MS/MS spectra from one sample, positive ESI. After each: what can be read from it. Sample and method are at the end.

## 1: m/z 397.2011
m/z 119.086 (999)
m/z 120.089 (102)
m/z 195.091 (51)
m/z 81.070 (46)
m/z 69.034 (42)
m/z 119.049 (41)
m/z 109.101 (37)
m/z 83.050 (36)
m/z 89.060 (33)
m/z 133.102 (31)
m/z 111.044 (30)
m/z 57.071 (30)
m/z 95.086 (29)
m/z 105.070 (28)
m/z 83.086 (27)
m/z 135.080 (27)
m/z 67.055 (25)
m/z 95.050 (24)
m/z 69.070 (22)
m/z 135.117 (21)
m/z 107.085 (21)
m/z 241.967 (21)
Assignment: The ion is C24H29O5+. (p = 0.96). RT 2580 s.
Assigned peaks: 69.034 C4H5O+; 81.070 C6H9+; 119.049 C8H7O+; 119.086 C9H11+
Chance of each structure for C24H30O6 [M+H-H2O]+: Dimethyldibenzylidene sorbitol, Cc1ccc(C2OC3COC(c4ccc(C)c(C)c4)OC3C(C(O)CO)O2)cc1C 21%; Cc1ccc(C)c(C2OC3COC(c4cc(C)ccc4C)OC3C(C(O)CO)O2)c1 7%; something else 72%

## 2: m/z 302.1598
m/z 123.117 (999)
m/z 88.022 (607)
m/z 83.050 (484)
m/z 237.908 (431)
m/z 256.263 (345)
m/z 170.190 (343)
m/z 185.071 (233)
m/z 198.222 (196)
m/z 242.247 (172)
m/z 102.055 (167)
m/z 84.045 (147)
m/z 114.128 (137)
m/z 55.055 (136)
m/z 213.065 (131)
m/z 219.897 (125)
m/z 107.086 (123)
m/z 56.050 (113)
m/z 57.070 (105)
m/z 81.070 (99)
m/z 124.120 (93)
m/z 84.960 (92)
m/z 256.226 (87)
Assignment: The ion is C14H24NO6+. (p = 0.91). RT 2584 s.
Assigned peaks: 55.055 C4H7+; 56.050 C3H6N+; 57.070 C4H9+; 81.070 C6H9+; 83.050 C5H7O+; 84.045 C4H6NO+; 102.055 C4H8NO2+; 107.086 C8H11+ (loss of C6H13NO6); 114.128 C7H16N+ (loss of C7H8O6); 123.117 C9H15+ (loss of C5H9NO6); 170.190 C11H24N+ (loss of C3O6)

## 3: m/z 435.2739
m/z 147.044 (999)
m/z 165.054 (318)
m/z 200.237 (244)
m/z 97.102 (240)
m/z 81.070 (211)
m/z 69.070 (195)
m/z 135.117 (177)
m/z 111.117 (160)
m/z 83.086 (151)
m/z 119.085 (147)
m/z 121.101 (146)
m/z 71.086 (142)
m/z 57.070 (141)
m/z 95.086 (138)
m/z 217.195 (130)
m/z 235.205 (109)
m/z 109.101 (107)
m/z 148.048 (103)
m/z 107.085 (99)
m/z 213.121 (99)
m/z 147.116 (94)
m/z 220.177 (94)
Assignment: Ion C25H39O6+, likely [M+H]+ of C25H38O6; structure open. (p = 0.92). RT 2591 s.
Assigned peaks: 57.070 C4H9+; 69.070 C5H9+; 71.086 C5H11+; 81.070 C6H9+; 83.086 C6H11+; 95.086 C7H11+; 97.102 C7H13+; 107.085 C8H11+; 109.101 C8H13+; 111.117 C8H15+; 119.085 C9H11+; 121.101 C9H13+; 135.117 C10H15+; 147.044 C9H7O2+; 147.116 C11H15+; 165.054 C9H9O3+; 217.195 C16H25+

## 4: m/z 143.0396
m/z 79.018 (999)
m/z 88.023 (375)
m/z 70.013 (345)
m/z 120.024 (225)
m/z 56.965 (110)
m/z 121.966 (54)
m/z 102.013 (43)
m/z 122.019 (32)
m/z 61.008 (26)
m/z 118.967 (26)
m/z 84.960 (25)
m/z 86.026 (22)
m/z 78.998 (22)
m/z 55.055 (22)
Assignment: Unknown. RT 2596 s.

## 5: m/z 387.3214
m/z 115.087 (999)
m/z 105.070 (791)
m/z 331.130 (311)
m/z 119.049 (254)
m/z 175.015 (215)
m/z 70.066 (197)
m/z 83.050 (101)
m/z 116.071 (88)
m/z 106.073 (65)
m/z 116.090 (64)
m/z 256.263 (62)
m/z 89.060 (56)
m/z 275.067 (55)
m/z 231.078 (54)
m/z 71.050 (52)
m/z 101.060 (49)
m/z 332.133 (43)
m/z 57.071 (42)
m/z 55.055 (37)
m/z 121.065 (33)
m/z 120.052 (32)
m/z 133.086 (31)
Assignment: Ion C21H43N2O4+, likely [M+H]+ of C21H42N2O4; structure open. (p = 0.97). RT 2603 s.
Assigned peaks: 57.071 C4H9+; 70.066 C4H8N+; 71.050 C4H7O+; 83.050 C5H7O+; 101.060 C5H9O2+; 105.070 C8H9+; 115.087 C5H11N2O+; 116.071 C5H10NO2+; 119.049 C8H7O+; 256.263 C16H34NO+ (loss of C5H9NO3)

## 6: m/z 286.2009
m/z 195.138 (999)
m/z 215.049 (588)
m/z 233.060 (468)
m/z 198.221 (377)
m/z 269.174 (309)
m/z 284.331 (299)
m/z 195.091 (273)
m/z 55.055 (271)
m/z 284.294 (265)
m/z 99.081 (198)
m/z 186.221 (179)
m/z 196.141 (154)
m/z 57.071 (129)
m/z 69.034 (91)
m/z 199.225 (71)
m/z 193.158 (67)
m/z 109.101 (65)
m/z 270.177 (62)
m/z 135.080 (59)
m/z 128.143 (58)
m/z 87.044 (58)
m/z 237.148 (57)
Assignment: The ion is C15H28NO4+. (p = 0.98). RT 2606 s.
Assigned peaks: 55.055 C4H7+; 57.071 C4H9+; 69.034 C4H5O+; 87.044 C4H7O2+ (loss of C11H21NO2); 99.081 C6H11O+ (loss of C9H17NO3); 109.101 C8H13+ (loss of C7H15NO4); 135.080 C9H11O+ (loss of C6H17NO3); 186.221 C12H28N+ (loss of C3O4); 193.158 C13H21O+ (loss of C2H7NO3); 195.138 C12H19O2+ (loss of C3H9NO2); 198.221 C13H28N+ (loss of C2O4); 237.148 C14H21O3+ (loss of CH7NO); 269.174 C15H25O4+ (loss of NH3)

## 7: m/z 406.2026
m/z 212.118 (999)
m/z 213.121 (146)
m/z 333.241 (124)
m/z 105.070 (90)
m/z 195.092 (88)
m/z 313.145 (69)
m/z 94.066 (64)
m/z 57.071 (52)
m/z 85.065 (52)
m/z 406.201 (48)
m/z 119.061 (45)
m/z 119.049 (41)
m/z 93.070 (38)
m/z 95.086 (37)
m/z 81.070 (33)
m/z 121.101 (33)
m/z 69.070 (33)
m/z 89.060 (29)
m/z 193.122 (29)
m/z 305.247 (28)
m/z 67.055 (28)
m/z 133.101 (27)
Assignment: The ion is C26H24N5+. (p = 0.98). RT 2611 s.
Assigned peaks: 57.071 C4H9+; 94.066 C6H8N+; 105.070 C8H9+; 119.061 C7H7N2+; 195.092 C13H11N2+; 212.118 C13H14N3+ (loss of C13H10N2); 313.145 C20H17N4+ (loss of C6H7N); 406.201 C26H24N5+ precursor

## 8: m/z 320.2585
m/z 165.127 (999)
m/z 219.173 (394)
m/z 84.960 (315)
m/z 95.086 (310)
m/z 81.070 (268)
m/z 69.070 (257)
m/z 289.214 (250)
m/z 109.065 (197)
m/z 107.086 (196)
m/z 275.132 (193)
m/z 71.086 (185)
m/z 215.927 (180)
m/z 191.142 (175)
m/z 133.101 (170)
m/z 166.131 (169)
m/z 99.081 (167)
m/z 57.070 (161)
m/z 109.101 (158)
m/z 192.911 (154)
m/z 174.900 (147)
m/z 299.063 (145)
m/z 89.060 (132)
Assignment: The ion is C20H34NO2+. (p = 1.00). RT 2625 s.
Assigned peaks: 57.070 C4H9+; 69.070 C5H9+; 71.086 C5H11+; 81.070 C6H9+; 95.086 C7H11+; 99.081 C6H11O+; 107.086 C8H11+; 109.065 C7H9O+; 109.101 C8H13+; 133.101 C10H13+ (loss of C10H21NO2); 165.127 C11H17O+ (loss of C9H17NO); 191.142 C13H19O+ (loss of C7H15NO)

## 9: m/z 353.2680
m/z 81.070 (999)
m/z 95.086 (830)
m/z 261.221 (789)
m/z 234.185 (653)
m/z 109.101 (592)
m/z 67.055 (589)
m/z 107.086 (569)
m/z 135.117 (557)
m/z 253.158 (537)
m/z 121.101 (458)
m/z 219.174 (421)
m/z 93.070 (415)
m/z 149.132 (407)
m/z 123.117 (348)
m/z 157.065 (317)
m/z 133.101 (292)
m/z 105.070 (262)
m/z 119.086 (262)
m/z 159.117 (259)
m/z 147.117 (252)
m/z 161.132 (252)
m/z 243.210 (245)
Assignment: [M+H]+ of MG 18:3, C21H36O4. (p = 0.90). RT 2626 s.
Assigned peaks: 67.055 C5H7+; 81.070 C6H9+; 93.070 C7H9+; 95.086 C7H11+; 105.070 C8H9+; 107.086 C8H11+; 109.101 C8H13+; 119.086 C9H11+; 121.101 C9H13+; 123.117 C9H15+; 133.101 C10H13+; 135.117 C10H15+; 147.117 C11H15+; 149.132 C11H17+; 157.065 C11H9O+ (loss of C10H28O3); 159.117 C12H15+ (loss of C9H22O4); 161.132 C12H17+ (loss of C9H20O4); 219.174 C15H23O+ (loss of C6H14O3); 261.221 C18H29O+ (loss of C3H8O3)

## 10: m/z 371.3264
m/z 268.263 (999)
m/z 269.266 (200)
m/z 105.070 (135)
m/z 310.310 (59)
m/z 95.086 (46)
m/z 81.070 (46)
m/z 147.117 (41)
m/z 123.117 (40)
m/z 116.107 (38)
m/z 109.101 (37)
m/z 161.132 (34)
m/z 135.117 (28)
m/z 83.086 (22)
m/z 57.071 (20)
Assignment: C21H43N2O3, [M]+: Myristamidopropyl betaine or an isomer (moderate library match). C(CCCCCCC)CCCCCC(=O)NCCC[N+](C)(C)CC(=O)O Chain isomers are possible. RT 2628 s.
Assigned peaks: 57.071 C4H9+; 81.070 C6H9+; 83.086 C6H11+; 95.086 C7H11+; 109.101 C8H13+; 123.117 C9H15+; 268.263 C17H34NO+ (loss of C4H9NO2)

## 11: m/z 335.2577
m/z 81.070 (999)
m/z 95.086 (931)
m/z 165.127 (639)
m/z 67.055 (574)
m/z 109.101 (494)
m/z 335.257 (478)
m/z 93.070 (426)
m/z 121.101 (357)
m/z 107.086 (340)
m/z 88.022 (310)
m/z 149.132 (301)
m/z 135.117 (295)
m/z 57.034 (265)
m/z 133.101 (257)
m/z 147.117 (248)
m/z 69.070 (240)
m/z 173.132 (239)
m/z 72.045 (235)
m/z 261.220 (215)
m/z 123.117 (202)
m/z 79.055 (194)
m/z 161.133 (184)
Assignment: The ion is C21H35O3+. (p = 1.00). RT 2628 s.
Assigned peaks: 57.034 C3H5O+; 67.055 C5H7+; 69.070 C5H9+; 79.055 C6H7+; 81.070 C6H9+; 93.070 C7H9+; 95.086 C7H11+; 107.086 C8H11+; 109.101 C8H13+; 121.101 C9H13+; 123.117 C9H15+; 133.101 C10H13+; 135.117 C10H15+; 147.117 C11H15+ (loss of C10H20O3); 149.132 C11H17+ (loss of C10H18O3); 161.133 C12H17+ (loss of C9H18O3); 165.127 C11H17O+ (loss of C10H18O2); 173.132 C13H17+ (loss of C8H18O3); 335.257 C21H35O3+ precursor

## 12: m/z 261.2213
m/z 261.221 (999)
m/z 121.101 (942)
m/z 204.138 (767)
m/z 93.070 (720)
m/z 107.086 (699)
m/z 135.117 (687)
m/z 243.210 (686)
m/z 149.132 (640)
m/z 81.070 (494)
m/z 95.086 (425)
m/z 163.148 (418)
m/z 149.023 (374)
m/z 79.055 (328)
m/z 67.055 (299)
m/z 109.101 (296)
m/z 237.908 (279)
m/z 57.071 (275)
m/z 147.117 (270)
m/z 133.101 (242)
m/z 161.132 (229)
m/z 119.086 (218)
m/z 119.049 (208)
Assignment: The ion is C18H29O+. (p = 1.00) May be an in-source fragment of scan 9. RT 2628 s.
Assigned peaks: 57.071 C4H9+; 67.055 C5H7+ (loss of C13H22O); 79.055 C6H7+ (loss of C12H22O); 81.070 C6H9+ (loss of C12H20O); 93.070 C7H9+ (loss of C11H20O); 95.086 C7H11+ (loss of C11H18O); 107.086 C8H11+ (loss of C10H18O); 109.101 C8H13+ (loss of C10H16O); 119.049 C8H7O+ (loss of C10H22); 119.086 C9H11+ (loss of C9H18O); 121.101 C9H13+ (loss of C9H16O); 133.101 C10H13+ (loss of C8H16O); 135.117 C10H15+ (loss of C8H14O); 147.117 C11H15+ (loss of C7H14O); 149.132 C11H17+ (loss of C7H12O); 161.132 C12H17+ (loss of C6H12O); 163.148 C12H19+ (loss of C6H10O); 243.210 C18H27+ (loss of H2O); 261.221 C18H29O+ precursor

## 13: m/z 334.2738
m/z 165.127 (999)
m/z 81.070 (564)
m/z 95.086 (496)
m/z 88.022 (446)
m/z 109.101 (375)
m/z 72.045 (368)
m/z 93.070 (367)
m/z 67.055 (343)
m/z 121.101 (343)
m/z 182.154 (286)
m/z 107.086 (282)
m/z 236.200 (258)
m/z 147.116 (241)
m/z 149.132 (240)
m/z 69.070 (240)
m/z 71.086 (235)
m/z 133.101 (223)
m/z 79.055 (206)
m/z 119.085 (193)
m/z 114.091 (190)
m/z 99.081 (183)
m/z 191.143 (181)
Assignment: The ion is C21H36NO2+. (p = 0.97). RT 2637 s.
Assigned peaks: 67.055 C5H7+; 69.070 C5H9+; 71.086 C5H11+; 72.045 C3H6NO+; 79.055 C6H7+; 81.070 C6H9+; 93.070 C7H9+; 95.086 C7H11+; 99.081 C6H11O+; 107.086 C8H11+; 109.101 C8H13+; 114.091 C6H12NO+; 119.085 C9H11+; 121.101 C9H13+; 133.101 C10H13+; 147.116 C11H15+ (loss of C10H21NO2); 149.132 C11H17+ (loss of C10H19NO2); 165.127 C11H17O+ (loss of C10H19NO); 182.154 C11H20NO+ (loss of C10H16O); 191.143 C13H19O+ (loss of C8H17NO); 236.200 C15H26NO+ (loss of C6H10O)

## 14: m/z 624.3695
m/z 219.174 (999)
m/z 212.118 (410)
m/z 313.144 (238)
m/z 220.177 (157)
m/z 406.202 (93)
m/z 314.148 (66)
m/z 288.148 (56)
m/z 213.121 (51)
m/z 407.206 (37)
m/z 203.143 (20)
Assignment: No confident match or formula. RT 2647 s.

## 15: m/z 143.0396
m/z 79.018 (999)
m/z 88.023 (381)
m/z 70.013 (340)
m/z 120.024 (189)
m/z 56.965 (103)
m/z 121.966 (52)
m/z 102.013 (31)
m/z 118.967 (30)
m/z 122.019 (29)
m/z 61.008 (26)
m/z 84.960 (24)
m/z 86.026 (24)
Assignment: Unknown. RT 2647 s.

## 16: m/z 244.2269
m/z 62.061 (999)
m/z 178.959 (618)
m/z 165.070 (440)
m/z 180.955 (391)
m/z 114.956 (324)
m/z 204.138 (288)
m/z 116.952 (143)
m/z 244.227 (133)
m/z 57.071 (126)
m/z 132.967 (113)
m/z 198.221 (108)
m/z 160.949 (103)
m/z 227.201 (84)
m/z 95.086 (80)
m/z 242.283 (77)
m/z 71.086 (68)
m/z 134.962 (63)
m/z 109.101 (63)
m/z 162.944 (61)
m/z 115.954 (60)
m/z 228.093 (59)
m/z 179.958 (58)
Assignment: NAE 12:0, C14H29NO2, [M+H]+; N-acylethanolamine by its class-specific fragments. The spectrum gives chain length, not branching or attachment site. RT 2648 s.
Assigned peaks: 57.071 C4H9+ (loss of C10H21NO2); 62.061 C2H8NO+ (loss of C12H22O); 71.086 C5H11+ (loss of C9H19NO2); 95.086 C7H11+ (loss of C7H19NO2); 109.101 C8H13+ (loss of C6H17NO2); 198.221 C13H28N+ (loss of CH2O2); 227.201 C14H27O2+ (loss of NH3); 244.227 C14H30NO2+ precursor

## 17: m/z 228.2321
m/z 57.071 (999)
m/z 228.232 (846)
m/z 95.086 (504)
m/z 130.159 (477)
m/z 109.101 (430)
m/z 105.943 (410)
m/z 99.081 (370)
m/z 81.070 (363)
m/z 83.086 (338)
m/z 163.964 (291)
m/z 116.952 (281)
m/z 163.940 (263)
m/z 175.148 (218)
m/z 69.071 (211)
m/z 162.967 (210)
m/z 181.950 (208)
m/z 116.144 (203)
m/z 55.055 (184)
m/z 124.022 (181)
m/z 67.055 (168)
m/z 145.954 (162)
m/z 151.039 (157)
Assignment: The ion is C14H30NO+. (p = 0.95). RT 2653 s.
Assigned peaks: 55.055 C4H7+ (loss of C10H23NO); 57.071 C4H9+ (loss of C10H21NO); 67.055 C5H7+ (loss of C9H23NO); 69.071 C5H9+ (loss of C9H21NO); 81.070 C6H9+ (loss of C8H21NO); 83.086 C6H11+ (loss of C8H19NO); 95.086 C7H11+ (loss of C7H19NO); 99.081 C6H11O+ (loss of C8H19N); 109.101 C8H13+ (loss of C6H17NO); 116.144 C7H18N+ (loss of C7H12O); 130.159 C8H20N+ (loss of C6H10O); 228.232 C14H30NO+ precursor
Chance of each structure for C14H29NO [M+H]+: Tetradecanamide, CCCCCCCCCCCCCC(N)=O 12%; 1-aminotetradecan-2-one, CCCCCCCCCCCCC(=O)CN 3%; something else 85%

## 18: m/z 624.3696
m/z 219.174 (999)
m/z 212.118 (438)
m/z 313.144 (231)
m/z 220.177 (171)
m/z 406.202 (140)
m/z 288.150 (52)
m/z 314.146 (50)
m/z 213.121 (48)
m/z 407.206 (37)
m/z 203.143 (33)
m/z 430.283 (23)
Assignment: No confident match or formula. RT 2658 s.

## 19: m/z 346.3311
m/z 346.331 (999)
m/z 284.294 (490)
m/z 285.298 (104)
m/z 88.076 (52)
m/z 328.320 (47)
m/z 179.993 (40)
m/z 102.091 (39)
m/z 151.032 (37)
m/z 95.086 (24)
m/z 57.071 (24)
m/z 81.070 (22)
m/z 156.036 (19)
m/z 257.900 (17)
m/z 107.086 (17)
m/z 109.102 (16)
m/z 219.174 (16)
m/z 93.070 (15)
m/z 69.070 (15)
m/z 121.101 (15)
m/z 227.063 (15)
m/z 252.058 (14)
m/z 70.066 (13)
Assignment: The ion is C20H44NO3+. (p = 1.00). RT 2665 s.
Assigned peaks: 57.071 C4H9+; 81.070 C6H9+; 88.076 C4H10NO+; 95.086 C7H11+; 102.091 C5H12NO+; 284.294 C18H38NO+ (loss of C2H6O2); 346.331 C20H44NO3+ precursor
Chance of each structure for C20H43NO3 [M+H]+: 2-[2-(2-hydroxyethoxy)ethyl-tetradecylamino]ethanol, CCCCCCCCCCCCCCN(CCO)CCOCCO 53%; something else 47%

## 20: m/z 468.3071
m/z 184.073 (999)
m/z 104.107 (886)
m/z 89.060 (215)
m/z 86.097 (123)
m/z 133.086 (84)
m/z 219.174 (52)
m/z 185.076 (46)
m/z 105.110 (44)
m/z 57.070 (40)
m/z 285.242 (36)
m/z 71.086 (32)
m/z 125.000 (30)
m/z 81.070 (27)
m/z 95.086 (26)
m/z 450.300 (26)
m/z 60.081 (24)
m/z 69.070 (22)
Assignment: LPC 14:0, C22H46NO7P, [M+H]+; lysophosphatidylcholine by its class-specific fragments. RT 2675 s.
Assigned peaks: 86.097 C5H12N+; 89.060 C4H9O2+; 104.107 C5H14NO+; 133.086 C6H13O3+; 184.073 C5H15NO4P+; 219.174 C15H23O+

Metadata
Sample origin: Nelumbo nucifera
Mass spectrometer: Q Exactive
Study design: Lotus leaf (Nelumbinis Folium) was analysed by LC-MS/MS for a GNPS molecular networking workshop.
Method: Q Exactive
Material: leaf
Project: Workshop molecular network
Accession: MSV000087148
